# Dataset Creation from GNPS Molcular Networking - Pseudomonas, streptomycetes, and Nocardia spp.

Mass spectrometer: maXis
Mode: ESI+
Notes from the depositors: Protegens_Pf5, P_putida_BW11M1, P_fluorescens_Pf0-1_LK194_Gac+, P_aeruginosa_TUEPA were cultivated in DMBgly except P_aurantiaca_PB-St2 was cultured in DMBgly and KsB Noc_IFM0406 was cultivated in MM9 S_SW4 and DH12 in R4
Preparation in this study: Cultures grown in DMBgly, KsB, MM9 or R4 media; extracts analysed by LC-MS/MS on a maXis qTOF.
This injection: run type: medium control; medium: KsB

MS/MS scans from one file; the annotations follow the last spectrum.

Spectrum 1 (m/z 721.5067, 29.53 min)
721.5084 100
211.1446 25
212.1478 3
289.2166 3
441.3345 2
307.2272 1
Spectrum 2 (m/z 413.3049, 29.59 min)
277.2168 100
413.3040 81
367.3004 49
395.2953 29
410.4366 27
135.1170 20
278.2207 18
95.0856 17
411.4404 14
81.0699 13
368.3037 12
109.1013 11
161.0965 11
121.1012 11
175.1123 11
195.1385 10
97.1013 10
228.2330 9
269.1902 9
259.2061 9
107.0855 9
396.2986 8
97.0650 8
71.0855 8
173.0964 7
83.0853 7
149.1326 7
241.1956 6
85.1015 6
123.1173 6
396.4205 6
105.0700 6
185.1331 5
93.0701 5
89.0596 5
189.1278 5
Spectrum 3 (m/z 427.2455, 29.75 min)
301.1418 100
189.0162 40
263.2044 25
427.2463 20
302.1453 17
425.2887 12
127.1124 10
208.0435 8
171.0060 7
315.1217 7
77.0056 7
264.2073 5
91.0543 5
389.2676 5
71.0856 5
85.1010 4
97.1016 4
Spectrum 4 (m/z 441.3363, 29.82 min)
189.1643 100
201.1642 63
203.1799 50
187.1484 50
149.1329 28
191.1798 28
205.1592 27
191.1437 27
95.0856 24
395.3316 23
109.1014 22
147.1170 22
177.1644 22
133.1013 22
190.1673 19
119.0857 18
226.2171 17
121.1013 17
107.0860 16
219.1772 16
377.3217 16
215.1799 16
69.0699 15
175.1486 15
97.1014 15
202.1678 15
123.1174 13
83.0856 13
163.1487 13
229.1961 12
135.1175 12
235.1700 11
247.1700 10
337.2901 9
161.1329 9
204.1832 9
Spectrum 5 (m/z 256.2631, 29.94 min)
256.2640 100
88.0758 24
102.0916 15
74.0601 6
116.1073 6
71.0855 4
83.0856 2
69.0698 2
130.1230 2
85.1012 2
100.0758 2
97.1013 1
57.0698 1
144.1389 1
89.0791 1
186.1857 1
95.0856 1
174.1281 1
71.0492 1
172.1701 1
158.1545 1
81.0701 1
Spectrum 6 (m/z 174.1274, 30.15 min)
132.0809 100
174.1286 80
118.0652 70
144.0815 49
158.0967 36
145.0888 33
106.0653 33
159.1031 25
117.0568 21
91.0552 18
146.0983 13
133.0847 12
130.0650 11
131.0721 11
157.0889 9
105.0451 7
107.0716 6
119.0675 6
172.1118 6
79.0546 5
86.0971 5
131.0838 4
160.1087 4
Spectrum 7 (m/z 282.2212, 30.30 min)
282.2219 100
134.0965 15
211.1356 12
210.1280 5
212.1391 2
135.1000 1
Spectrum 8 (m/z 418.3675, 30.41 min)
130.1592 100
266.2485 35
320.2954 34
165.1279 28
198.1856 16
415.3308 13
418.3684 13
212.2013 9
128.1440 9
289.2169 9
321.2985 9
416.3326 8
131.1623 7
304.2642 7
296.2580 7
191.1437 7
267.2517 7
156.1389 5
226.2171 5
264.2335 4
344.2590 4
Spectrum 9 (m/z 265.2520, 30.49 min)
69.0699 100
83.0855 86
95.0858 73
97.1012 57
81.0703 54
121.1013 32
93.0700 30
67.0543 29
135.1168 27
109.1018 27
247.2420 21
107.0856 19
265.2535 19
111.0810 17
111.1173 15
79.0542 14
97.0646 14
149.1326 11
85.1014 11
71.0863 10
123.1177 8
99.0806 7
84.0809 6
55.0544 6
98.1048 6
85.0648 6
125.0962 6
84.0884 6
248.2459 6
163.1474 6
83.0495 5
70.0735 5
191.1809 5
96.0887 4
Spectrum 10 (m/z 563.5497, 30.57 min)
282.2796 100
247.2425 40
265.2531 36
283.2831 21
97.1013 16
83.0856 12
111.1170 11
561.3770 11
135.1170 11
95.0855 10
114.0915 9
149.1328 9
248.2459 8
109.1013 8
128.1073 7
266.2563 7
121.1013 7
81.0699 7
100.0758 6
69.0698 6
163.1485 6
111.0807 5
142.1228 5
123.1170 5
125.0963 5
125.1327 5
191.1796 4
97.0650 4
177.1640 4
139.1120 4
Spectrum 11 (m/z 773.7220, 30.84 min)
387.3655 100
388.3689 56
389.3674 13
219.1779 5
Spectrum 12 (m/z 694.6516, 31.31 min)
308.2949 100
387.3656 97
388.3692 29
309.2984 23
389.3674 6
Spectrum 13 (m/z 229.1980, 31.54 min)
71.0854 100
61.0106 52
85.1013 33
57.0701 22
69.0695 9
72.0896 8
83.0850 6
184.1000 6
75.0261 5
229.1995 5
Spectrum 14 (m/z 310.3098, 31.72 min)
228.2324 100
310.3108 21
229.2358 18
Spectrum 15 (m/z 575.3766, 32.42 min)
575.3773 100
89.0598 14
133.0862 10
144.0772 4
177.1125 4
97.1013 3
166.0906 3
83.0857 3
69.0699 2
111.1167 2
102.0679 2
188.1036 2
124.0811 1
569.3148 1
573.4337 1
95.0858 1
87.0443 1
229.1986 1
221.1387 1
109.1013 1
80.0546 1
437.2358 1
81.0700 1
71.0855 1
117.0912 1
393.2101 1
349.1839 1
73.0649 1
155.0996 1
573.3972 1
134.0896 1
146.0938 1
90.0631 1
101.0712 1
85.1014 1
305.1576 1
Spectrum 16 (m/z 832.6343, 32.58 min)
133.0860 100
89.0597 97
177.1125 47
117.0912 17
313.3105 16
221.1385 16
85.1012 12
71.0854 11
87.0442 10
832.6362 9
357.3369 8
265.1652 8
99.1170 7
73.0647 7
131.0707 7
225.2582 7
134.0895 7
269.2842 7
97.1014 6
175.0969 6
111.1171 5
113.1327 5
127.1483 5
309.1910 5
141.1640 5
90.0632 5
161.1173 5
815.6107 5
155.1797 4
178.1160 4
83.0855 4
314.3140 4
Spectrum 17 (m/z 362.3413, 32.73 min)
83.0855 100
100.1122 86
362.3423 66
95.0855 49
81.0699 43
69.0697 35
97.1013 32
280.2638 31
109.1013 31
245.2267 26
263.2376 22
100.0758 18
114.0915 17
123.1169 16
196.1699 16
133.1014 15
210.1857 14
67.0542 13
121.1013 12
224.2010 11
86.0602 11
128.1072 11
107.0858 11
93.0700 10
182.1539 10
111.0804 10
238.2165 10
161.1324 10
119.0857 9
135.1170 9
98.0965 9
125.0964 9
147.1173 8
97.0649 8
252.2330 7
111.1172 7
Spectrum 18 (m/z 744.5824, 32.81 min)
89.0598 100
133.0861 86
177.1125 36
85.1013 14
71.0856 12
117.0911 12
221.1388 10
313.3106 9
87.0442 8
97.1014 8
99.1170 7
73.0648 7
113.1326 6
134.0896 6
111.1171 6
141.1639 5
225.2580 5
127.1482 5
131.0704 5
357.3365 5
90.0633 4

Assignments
1 (721.5067): No annotation.
2 (413.3049): The ion is C27H41O3+. Likely class: Steroids and steroid derivatives.
Peaks:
  71.0855: C5H11+
  81.0699: C6H9+
  83.0853: C6H11+
  85.1015: C6H13+
  93.0701: C7H9+
  95.0856: C7H11+
  97.0650: C6H9O+
  97.1013: C7H13+
  105.0700: C8H9+
  107.0855: C8H11+
  109.1013: C8H13+
  121.1012: C9H13+
  123.1173: C9H15+
  135.1170: C10H15+
  149.1326: C11H17+
  161.0965: C11H13O+
  173.0964: C12H13O+
  175.1123: C12H15O+
  185.1331: C14H17+
  189.1278: C13H17O+
  195.1385: C12H19O2+
  241.1956: C18H25+
  259.2061: C18H27O+
  269.1902: C19H25O+
  277.2168: C18H29O2+
  367.3004: C26H39O+
  395.2953: C27H39O2+
  413.3040: precursor
3 (427.2455): Likely formula C24H36O5 ([M+Na]+, ion C24H36NaO5+). Likely class: Benzene and substituted derivatives.
Peaks:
  71.0856: C5H11+
  85.1010: C6H13+
  91.0543: C7H7+
  97.1016: C7H13+
  127.1124: C8H15O+
  189.0162: C8H6NaO4+
  301.1418: C16H22NaO4+
  315.1217: C16H20NaO5+
  427.2463: precursor
Candidates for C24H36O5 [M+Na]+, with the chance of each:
  2-O-octanoyl 1-O-octyl benzene-1,2-dicarboxylate, CCCCCCCCOC(=O)c1ccccc1C(=O)OC(=O)CCCCCCC 0.26
  not listed 0.74
4 (441.3363): Level 3: related to the [M+H-H2O]+ ion of Oleanolic acid, CC1(C)CCC2(C(=O)O)CCC3(C)C(=CCC4C5(C)CCC(O)C(C)(C)C5CCC43C)C2C1, with +O -CH2 (+1.9793 Da). 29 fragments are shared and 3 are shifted. That gives C29H45O3+. The formula is firmer than the structure.
Peaks:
  69.0699: C5H9+
  83.0856: C6H11+
  95.0856: C7H11+
  97.1014: C7H13+
  107.0860: C8H11+
  109.1014: C8H13+
  119.0857: C9H11+
  121.1013: C9H13+
  123.1174: C9H15+
  133.1013: C10H13+
  135.1175: C10H15+
  147.1170: C11H15+
  149.1329: C11H17+
  161.1329: C12H17+
  163.1487: C12H19+
  175.1486: C13H19+
  177.1644: C13H21+
  187.1484: C14H19+
  189.1643: C14H21+
  191.1437: C13H19O+
  191.1798: C14H23+
  201.1642: C15H21+
  203.1799: C15H23+
  205.1592: C14H21O+
  215.1799: C16H23+
  229.1961: C17H25+
  235.1700: C15H23O2+
  247.1700: C16H23O2+
  395.3316: C28H43O+
5 (256.2631): Neutral formula C16H33NO ([M+H]+); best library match Palmitamide, SMILES CCCCCCCCCCCCCCCC(N)=O. Chain, branch and double-bond positions are not determined. Compound class: Lipids and lipid-like molecules / Fatty Acyls.
Peaks:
  57.0698: C4H9+
  69.0698: C5H9+
  71.0492: C4H7O+
  71.0855: C5H11+
  74.0601: C3H8NO+
  81.0701: C6H9+
  83.0856: C6H11+
  85.1012: C6H13+
  88.0758: C4H10NO+
  97.1013: C7H13+
  100.0758: C5H10NO+
  102.0916: C5H12NO+
  116.1073: C6H14NO+
  130.1230: C7H16NO+
  144.1389: C8H18NO+
  158.1545: C9H20NO+
  172.1701: C10H22NO+
  186.1857: C11H24NO+
  256.2640: precursor
6 (174.1274): The ion is C12H16N+. Likely class: Quinolines and derivatives.
Peaks:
  79.0546: C6H7+
  86.0971: C5H12N+
  91.0552: C7H7+
  106.0653: C7H8N+
  117.0568: C8H7N+•
  118.0652: C8H8N+
  130.0650: C9H8N+
  132.0809: C9H10N+
  144.0815: C10H10N+
  145.0888: C10H11N+•
  158.0967: C11H12N+
  174.1286: precursor
7 (282.2212): Likely formula C20H27N ([M+H]+, ion C20H28N+). Likely class: Benzene and substituted derivatives.
Peaks:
  134.0965: C9H12N+
  210.1280: C15H16N+
  211.1356: C15H17N+•
  282.2219: precursor
Candidates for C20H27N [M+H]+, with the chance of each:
  N-phenyl-4-(2,4,4-trimethylpentan-2-yl)aniline, CC(C)(C)CC(C)(C)c1ccc(Nc2ccccc2)cc1 0.32
  DBDPA, CC(C)(C)c1ccc(Nc2ccc(C(C)(C)C)cc2)cc1 0.04
  not listed 0.64
8 (418.3675): Ion formula probably C27H48NO2+.
Peaks:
  128.1440: C8H18N+
  130.1592: C8H20N+
  156.1389: C9H18NO+
  165.1279: C11H17O+
  191.1437: C13H19O+
  198.1856: C12H24NO+
  212.2013: C13H26NO+
  226.2171: C14H28NO+
  264.2335: C17H30NO+
  266.2485: C17H32NO+
  289.2169: C19H29O2+
  296.2580: C18H34NO2+
  304.2642: C20H34NO+
  320.2954: C21H38NO+
  418.3684: precursor
9 (265.2520): The ion is C18H33O+. Likely class: Fatty Acyls.
Peaks:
  55.0544: C4H7+
  67.0543: C5H7+
  69.0699: C5H9+
  71.0863: C5H11+
  79.0542: C6H7+
  81.0703: C6H9+
  83.0495: C5H7O+
  83.0855: C6H11+
  85.0648: C5H9O+
  85.1014: C6H13+
  93.0700: C7H9+
  95.0858: C7H11+
  97.0646: C6H9O+
  97.1012: C7H13+
  99.0806: C6H11O+
  107.0856: C8H11+
  109.1018: C8H13+
  111.0810: C7H11O+
  111.1173: C8H15+
  121.1013: C9H13+
  123.1177: C9H15+
  125.0962: C8H13O+
  135.1168: C10H15+
  149.1326: C11H17+
  247.2420: C18H31+
  265.2535: precursor
10 (563.5497): The ion is C36H71N2O2+. Likely class: Fatty Acyls.
Peaks:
  69.0698: C5H9+
  81.0699: C6H9+
  83.0856: C6H11+
  95.0855: C7H11+
  97.0650: C6H9O+
  97.1013: C7H13+
  100.0758: C5H10NO+
  109.1013: C8H13+
  111.0807: C7H11O+
  111.1170: C8H15+
  114.0915: C6H12NO+
  121.1013: C9H13+
  123.1170: C9H15+
  125.0963: C8H13O+
  125.1327: C9H17+
  128.1073: C7H14NO+
  135.1170: C10H15+
  139.1120: C9H15O+
  142.1228: C8H16NO+
  149.1328: C11H17+
  163.1485: C12H19+
  177.1640: C13H21+
  191.1796: C14H23+
  247.2425: C18H31+
  265.2531: C18H33O+
  282.2796: C18H36NO+
11 (773.7220): Not annotated.
12 (694.6516): Not annotated.
13 (229.1980): The ion is C14H29S+.
Peaks:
  57.0701: C4H9+
  61.0106: C2H5S+
  69.0695: C5H9+
  71.0854: C5H11+
  75.0261: C3H7S+
  83.0850: C6H11+
  85.1013: C6H13+
  229.1995: precursor
Candidates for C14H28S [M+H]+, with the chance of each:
  1-ethenylsulfanyldodecane, C=CSCCCCCCCCCCCC 0.12
  not listed 0.88
14 (310.3098): Likely formula C20H39NO ([M+H]+, ion C20H40NO+).
Peaks:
  228.2324: C14H30NO+
  310.3108: precursor
Candidates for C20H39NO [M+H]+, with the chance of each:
  N-cyclohexyltetradecanamide, CCCCCCCCCCCCCC(=O)NC1CCCCC1 0.46
  not listed 0.54
15 (575.3766): Likely formula C28H56O10 ([M+Na]+, ion C28H56NaO10+).
Peaks:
  69.0699: C5H9+
  71.0855: C5H11+
  73.0649: C4H9O+
  81.0700: C6H9+
  83.0857: C6H11+
  85.1014: C6H13+
  87.0443: C4H7O2+
  89.0598: C4H9O2+
  95.0858: C7H11+
  97.1013: C7H13+
  109.1013: C8H13+
  111.1167: C8H15+
  117.0912: C6H13O2+
  133.0862: C6H13O3+
  177.1125: C8H17O4+
  221.1387: C10H21O5+
  305.1576: C12H26NaO7+
  349.1839: C14H30NaO8+
  393.2101: C16H34NaO9+
  437.2358: C18H38NaO10+
  575.3773: precursor
16 (832.6343): Likely formula C42H86O14 ([M+NH4]+, ion C42H90NO14+). Likely class: Organooxygen compounds.
Peaks:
  71.0854: C5H11+
  73.0647: C4H9O+
  83.0855: C6H11+
  85.1012: C6H13+
  87.0442: C4H7O2+
  89.0597: C4H9O2+
  97.1014: C7H13+
  99.1170: C7H15+
  111.1171: C8H15+
  113.1327: C8H17+
  117.0912: C6H13O2+
  127.1483: C9H19+
  131.0707: C6H11O3+
  133.0860: C6H13O3+
  141.1640: C10H21+
  155.1797: C11H23+
  161.1173: C8H17O3+
  175.0969: C8H15O4+
  177.1125: C8H17O4+
  221.1385: C10H21O5+
  225.2582: C16H33+
  265.1652: C12H25O6+
  269.2842: C18H37O+
  309.1910: C14H29O7+
  313.3105: C20H41O2+
  357.3369: C22H45O3+
  815.6107: C42H87O14+
  832.6362: precursor
Candidates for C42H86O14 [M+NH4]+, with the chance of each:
  CCCCCCCCCCCCCCCCOCCOCCOCCOCCOCCOCCOCCOCCOCCOCCOCCOCCOCCO 0.30
  not listed 0.70
17 (362.3413): The ion is C24H44NO+.
Peaks:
  67.0542: C5H7+
  69.0697: C5H9+
  81.0699: C6H9+
  83.0855: C6H11+
  86.0602: C4H8NO+
  93.0700: C7H9+
  95.0855: C7H11+
  97.0649: C6H9O+
  97.1013: C7H13+
  98.0965: C6H12N+
  100.0758: C5H10NO+
  100.1122: C6H14N+
  107.0858: C8H11+
  109.1013: C8H13+
  111.0804: C7H11O+
  111.1172: C8H15+
  114.0915: C6H12NO+
  119.0857: C9H11+
  121.1013: C9H13+
  123.1169: C9H15+
  125.0964: C8H13O+
  128.1072: C7H14NO+
  133.1014: C10H13+
  135.1170: C10H15+
  147.1173: C11H15+
  161.1324: C12H17+
  182.1539: C11H20NO+
  196.1699: C12H22NO+
  210.1857: C13H24NO+
  224.2010: C14H26NO+
  238.2165: C15H28NO+
  245.2267: C18H29+
  252.2330: C16H30NO+
  263.2376: C18H31O+
  280.2638: C18H34NO+
  362.3423: precursor
18 (744.5824): Likely formula C38H78O12 ([M+NH4]+, ion C38H82NO12+). Likely class: Organooxygen compounds.
Peaks:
  71.0856: C5H11+
  73.0648: C4H9O+
  85.1013: C6H13+
  87.0442: C4H7O2+
  89.0598: C4H9O2+
  97.1014: C7H13+
  99.1170: C7H15+
  111.1171: C8H15+
  113.1326: C8H17+
  117.0911: C6H13O2+
  127.1482: C9H19+
  131.0704: C6H11O3+
  133.0861: C6H13O3+
  141.1639: C10H21+
  177.1125: C8H17O4+
  221.1388: C10H21O5+
  225.2580: C16H33+
  313.3106: C20H41O2+
  357.3365: C22H45O3+
Candidates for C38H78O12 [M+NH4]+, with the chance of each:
  CCCCCCCCCCCCCCCCOCCOCCOCCOCCOCCOCCOCCOCCOCCOCCOCCO 0.44
  not listed 0.56
